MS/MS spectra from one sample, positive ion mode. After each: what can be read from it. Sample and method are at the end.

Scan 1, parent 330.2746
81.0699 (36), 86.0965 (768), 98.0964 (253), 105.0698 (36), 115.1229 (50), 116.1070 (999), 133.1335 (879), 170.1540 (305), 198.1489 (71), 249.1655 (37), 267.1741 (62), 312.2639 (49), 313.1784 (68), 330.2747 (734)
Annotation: C17H36N3O3+; most likely C17H35N3O3 as [M+H]+. No structure assigned. Likely class: Carboxylic acids and derivatives. Estimated probability 0.97. tR 2.8 min.
Assigned peaks: m/z 330.2747 C17H36N3O3+ precursor | m/z 312.2639 C17H34N3O2+ (H2O lost) | m/z 198.1489 C11H20NO2+ (C6H16N2O lost) | m/z 170.1540 C10H20NO+ (C7H16N2O2 lost) | m/z 133.1335 C6H17N2O+ (C11H19NO2 lost) | m/z 116.1070 C6H14NO+ | m/z 115.1229 C6H15N2+ | m/z 98.0964 C6H12N+ | m/z 86.0965 C5H12N+

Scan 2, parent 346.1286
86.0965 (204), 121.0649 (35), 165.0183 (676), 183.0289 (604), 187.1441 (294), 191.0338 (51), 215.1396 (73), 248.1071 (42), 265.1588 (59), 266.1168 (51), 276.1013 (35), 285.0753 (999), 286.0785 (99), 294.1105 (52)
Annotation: C18H20NO6+; most likely C18H19NO6 as [M+H]+. No structure assigned. Likely class: Flavonoids. Estimated probability 0.91. tR 2.9 min.
Ranked candidates for C18H19NO6 [M+H]+: O=C1CC(c2ccc(O)cc2)Oc2cc(O)c(CNCCO)c(O)c21 (in silico) 19% | other 81%
Assigned peaks: m/z 285.0753 C16H13O5+ (C2H7NO lost) | m/z 266.1168 C17H16NO2+ (CH4O4 lost) | m/z 248.1071 C17H14NO+ (CH6O5 lost) | m/z 191.0338 C10H7O4+ (C8H13NO2 lost) | m/z 183.0289 C8H7O5+ (C10H13NO lost) | m/z 165.0183 C8H5O4+ (C10H15NO2 lost) | m/z 86.0965 C5H12N+

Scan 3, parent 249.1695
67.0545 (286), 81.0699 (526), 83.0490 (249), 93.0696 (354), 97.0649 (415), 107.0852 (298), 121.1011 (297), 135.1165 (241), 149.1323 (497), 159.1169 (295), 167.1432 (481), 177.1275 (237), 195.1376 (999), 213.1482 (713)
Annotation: C12H25O5+; most likely C12H24O5 as [M+H]+. No structure assigned. Estimated probability 0.97. tR 2.8 min.
Ranked candidates for C12H24O5 [M+H]+: O=C(O)CCCCCCCCC(O)C(O)CO (in silico) 9% | O=C(O)CCCCCCCC(O)C(O)CCO (in silico) 3% | other 88%
Assigned peaks: m/z 213.1482 C12H21O3+ (2 H2O lost) | m/z 195.1376 C12H19O2+ (3 H2O lost) | m/z 177.1275 C12H17O+ (H8O4 lost) | m/z 167.1432 C11H19O+ (CH6O4 lost) | m/z 159.1169 C12H15+ (H10O5 lost) | m/z 149.1323 C11H17+ (CH8O5 lost) | m/z 135.1165 C10H15+ (C2H10O5 lost) | m/z 121.1011 C9H13+ (C3H12O5 lost) | m/z 107.0852 C8H11+ (C4H14O5 lost) | m/z 97.0649 C6H9O+ (C6H16O4 lost) | m/z 93.0696 C7H9+ (C5H16O5 lost) | m/z 83.0490 C5H7O+ (C7H18O4 lost) | m/z 81.0699 C6H9+ (C6H16O5 lost) | m/z 67.0545 C5H7+ (C7H18O5 lost)

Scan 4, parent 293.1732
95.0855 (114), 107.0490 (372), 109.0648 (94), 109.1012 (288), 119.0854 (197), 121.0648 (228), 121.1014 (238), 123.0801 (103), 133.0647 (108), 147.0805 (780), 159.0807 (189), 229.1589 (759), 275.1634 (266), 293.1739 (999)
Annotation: C17H25O4+; most likely C17H24O4 as [M+H]+. No structure assigned. Estimated probability 0.92. tR 2.8 min.
Ranked candidates for C17H24O4 [M+H]+: CC1(C(=O)O)CCCC2(C)C1CCC1=CC(=O)CCC12O 33% | Aquilarabietic acid K, CC1(C(=O)O)CCCC2(C)C3CCC(=O)CC3C(=O)CC12 3% | other 64%
Assigned peaks: m/z 293.1739 C17H25O4+ precursor | m/z 275.1634 C17H23O3+ (H2O lost) | m/z 229.1589 C16H21O+ (CH2O2 + H2O lost) | m/z 159.0807 C11H11O+ (C6H14O3 lost) | m/z 147.0805 C10H11O+ (C7H14O3 lost) | m/z 133.0647 C9H9O+ (C8H16O3 lost) | m/z 123.0801 C8H11O+ (C9H14O3 lost) | m/z 121.1014 C9H13+ (C8H12O4 lost) | m/z 121.0648 C8H9O+ (C9H16O3 lost) | m/z 119.0854 C9H11+ (C8H14O4 lost) | m/z 109.1012 C8H13+ (C9H12O4 lost) | m/z 109.0648 C7H9O+ (C10H16O3 lost) | m/z 107.0490 C7H7O+ (C10H18O3 lost) | m/z 95.0855 C7H11+ (C10H14O4 lost)

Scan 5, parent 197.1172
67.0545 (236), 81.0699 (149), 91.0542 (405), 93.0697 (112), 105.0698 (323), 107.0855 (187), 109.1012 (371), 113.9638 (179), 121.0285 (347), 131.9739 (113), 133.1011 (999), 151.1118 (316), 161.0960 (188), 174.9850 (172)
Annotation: The ion is C11H17O3+. Estimated probability 1.00. tR 3.0 min.
Ranked candidates for C11H16O3 [M+H]+: Loliolide, CC1(C)CC(O)CC2(C)OC(=O)C=C12 26% | 1-oxacyclododec-9-ene-2,12-dione, O=C1CC=CCCCCCCC(=O)O1 4% | other 70%
Assigned peaks: m/z 161.0960 C11H13O+ (2 H2O lost) | m/z 151.1118 C10H15O+ (CH2O2 lost) | m/z 133.1011 C10H13+ (CH2O2 + H2O lost) | m/z 109.1012 C8H13+ (C3H4O3 lost) | m/z 107.0855 C8H11+ (C3H6O3 lost) | m/z 105.0698 C8H9+ (C3H8O3 lost) | m/z 93.0697 C7H9+ (C4H8O3 lost) | m/z 91.0542 C7H7+ (C4H10O3 lost) | m/z 81.0699 C6H9+ (C5H8O3 lost) | m/z 67.0545 C5H7+ (C6H10O3 lost)

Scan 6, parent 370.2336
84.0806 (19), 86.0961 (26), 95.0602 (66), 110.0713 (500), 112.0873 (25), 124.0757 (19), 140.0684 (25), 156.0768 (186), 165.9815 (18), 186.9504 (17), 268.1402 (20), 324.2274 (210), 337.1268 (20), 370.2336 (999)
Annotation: Best ion formula, uncertain: C18H32N3O5+. Likely class: Carboxylic acids and derivatives. Estimated probability 0.84. tR 2.6 min.
Assigned peaks: m/z 370.2336 C18H32N3O5+ precursor | m/z 324.2274 C17H30N3O3+ (CH2O2 lost) | m/z 156.0768 C6H10N3O2+ | m/z 112.0873 C5H10N3+ | m/z 110.0713 C5H8N3+ | m/z 95.0602 C5H7N2+ | m/z 86.0961 C5H12N+

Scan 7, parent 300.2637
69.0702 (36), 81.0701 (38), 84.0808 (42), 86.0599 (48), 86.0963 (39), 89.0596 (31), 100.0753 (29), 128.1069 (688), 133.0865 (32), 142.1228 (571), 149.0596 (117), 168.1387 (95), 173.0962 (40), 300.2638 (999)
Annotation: The ion is C16H34N3O2+. Estimated probability 0.92. tR 2.6 min.
Assigned peaks: m/z 300.2638 C16H34N3O2+ precursor | m/z 168.1387 C10H18NO+ (C6H16N2O lost) | m/z 149.0596 C9H9O2+ (C7H25N3 lost) | m/z 142.1228 C8H16NO+ (C8H18N2O lost) | m/z 128.1069 C7H14NO+ (C9H20N2O lost) | m/z 100.0753 C5H10NO+ | m/z 86.0963 C5H12N+ | m/z 86.0599 C4H8NO+ | m/z 84.0808 C5H10N+ | m/z 81.0701 C6H9+ | m/z 69.0702 C5H9+

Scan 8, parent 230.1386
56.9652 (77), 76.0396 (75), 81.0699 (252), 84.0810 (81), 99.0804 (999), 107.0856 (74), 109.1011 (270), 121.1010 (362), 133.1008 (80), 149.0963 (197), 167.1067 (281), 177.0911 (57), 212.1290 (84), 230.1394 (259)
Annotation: The ion is C11H20NO4+. Estimated probability 0.98. tR 2.7 min.
Assigned peaks: m/z 230.1394 C11H20NO4+ precursor | m/z 212.1290 C11H18NO3+ (H2O lost) | m/z 177.0911 C11H13O2+ (2 H2O + NH3 lost) | m/z 167.1067 C10H15O2+ (CH5NO2 lost) | m/z 149.0963 C10H13O+ (CH7NO3 lost) | m/z 133.1008 C10H13+ (CH7NO4 lost) | m/z 121.1010 C9H13+ (C2H7NO4 lost) | m/z 109.1011 C8H13+ (C3H7NO4 lost) | m/z 107.0856 C8H11+ (C3H9NO4 lost) | m/z 99.0804 C6H11O+ (C5H9NO3 lost) | m/z 84.0810 C5H10N+ (C6H10O4 lost) | m/z 81.0699 C6H9+ (C5H11NO4 lost) | m/z 76.0396 C2H6NO2+ (C9H14O2 lost)

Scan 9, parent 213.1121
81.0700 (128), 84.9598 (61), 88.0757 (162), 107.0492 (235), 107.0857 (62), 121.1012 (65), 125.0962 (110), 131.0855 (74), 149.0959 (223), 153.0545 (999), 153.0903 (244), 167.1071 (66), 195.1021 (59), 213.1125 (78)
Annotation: C11H17O4+; most likely C11H16O4 as [M+H]+. No structure assigned. Estimated probability 0.78. tR 2.9 min.
Assigned peaks: m/z 213.1125 C11H17O4+ precursor | m/z 195.1021 C11H15O3+ (H2O lost) | m/z 167.1071 C10H15O2+ (CH2O2 lost) | m/z 153.0903 C9H13O2+ (C2H4O2 lost) | m/z 153.0545 C8H9O3+ (C3H8O lost) | m/z 149.0959 C10H13O+ (CH2O2 + H2O lost) | m/z 131.0855 C10H11+ (CH6O4 lost) | m/z 125.0962 C8H13O+ (C3H4O3 lost) | m/z 121.1012 C9H13+ (C2H4O4 lost) | m/z 107.0857 C8H11+ (C3H6O4 lost) | m/z 107.0492 C7H7O+ (C4H10O3 lost) | m/z 81.0700 C6H9+ (C5H8O4 lost)

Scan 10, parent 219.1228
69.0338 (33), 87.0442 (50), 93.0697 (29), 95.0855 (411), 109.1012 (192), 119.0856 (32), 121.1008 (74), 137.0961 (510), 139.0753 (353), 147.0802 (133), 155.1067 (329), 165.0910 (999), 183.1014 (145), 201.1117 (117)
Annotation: C10H19O5+; most likely C10H18O5 as [M+H]+. No structure assigned. Estimated probability 0.98. tR 2.6 min.
Ranked candidates for C10H18O5 [M+H]+: Hydroxysebacic acid, O=C(O)CCCCCCC(O)CC(=O)O 6% | 5-Hydroxysebacate, O=C(O)CCCCC(O)CCCC(=O)O 4% | other 90%
Assigned peaks: m/z 201.1117 C10H17O4+ (H2O lost) | m/z 183.1014 C10H15O3+ (2 H2O lost) | m/z 165.0910 C10H13O2+ (3 H2O lost) | m/z 155.1067 C9H15O2+ (CH2O2 + H2O lost) | m/z 147.0802 C10H11O+ (H8O4 lost) | m/z 139.0753 C8H11O2+ (C2H8O3 lost) | m/z 137.0961 C9H13O+ (CH6O4 lost) | m/z 121.1008 C9H13+ (CH6O5 lost) | m/z 109.1012 C8H13+ (C2H6O5 lost) | m/z 95.0855 C7H11+ (C3H8O5 lost) | m/z 87.0442 C4H7O2+ (C6H12O3 lost)

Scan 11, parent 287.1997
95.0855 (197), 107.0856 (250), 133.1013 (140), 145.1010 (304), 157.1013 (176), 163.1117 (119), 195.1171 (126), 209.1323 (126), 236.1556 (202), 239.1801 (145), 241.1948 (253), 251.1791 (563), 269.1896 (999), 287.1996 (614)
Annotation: The ion is C19H27O2+. Likely class: Steroids and steroid derivatives. Estimated probability 0.98. tR 2.6 min.
Assigned peaks: m/z 287.1996 C19H27O2+ precursor | m/z 269.1896 C19H25O+ (H2O lost) | m/z 251.1791 C19H23+ (2 H2O lost) | m/z 241.1948 C18H25+ (CH2O2 lost) | m/z 239.1801 C18H23+ (CH4O2 lost) | m/z 236.1556 C18H20+• | m/z 209.1323 C16H17+ (C3H10O2 lost) | m/z 163.1117 C11H15O+ (C8H12O lost) | m/z 157.1013 C12H13+ (C7H14O2 lost) | m/z 145.1010 C11H13+ (C8H14O2 lost) | m/z 133.1013 C10H13+ (C9H14O2 lost) | m/z 107.0856 C8H11+ (C11H16O2 lost) | m/z 95.0855 C7H11+ (C12H16O2 lost)

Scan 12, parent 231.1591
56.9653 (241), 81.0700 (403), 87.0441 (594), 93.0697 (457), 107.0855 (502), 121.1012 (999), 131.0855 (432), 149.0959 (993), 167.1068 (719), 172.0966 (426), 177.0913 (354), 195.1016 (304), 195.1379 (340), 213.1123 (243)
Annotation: The ion is C12H23O4+. Estimated probability 0.98. tR 2.8 min.
Assigned peaks: m/z 195.1379 C12H19O2+ (2 H2O lost) | m/z 167.1068 C10H15O2+ (C2H8O2 lost) | m/z 149.0959 C10H13O+ (C2H10O3 lost) | m/z 131.0855 C10H11+ (C2H12O4 lost) | m/z 121.1012 C9H13+ (C3H10O4 lost) | m/z 107.0855 C8H11+ (C4H12O4 lost) | m/z 93.0697 C7H9+ (C5H14O4 lost) | m/z 87.0441 C4H7O2+ (C8H16O2 lost) | m/z 81.0700 C6H9+ (C6H14O4 lost)

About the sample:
Organism or sample type: Mus musculus
MS platform: Q Exactive
Preparation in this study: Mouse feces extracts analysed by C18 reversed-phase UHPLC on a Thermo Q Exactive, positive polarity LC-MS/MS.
Medium: low-fat diet
Genotype: wild type
Material: feces
Project: SEED - Fpr1
Keywords: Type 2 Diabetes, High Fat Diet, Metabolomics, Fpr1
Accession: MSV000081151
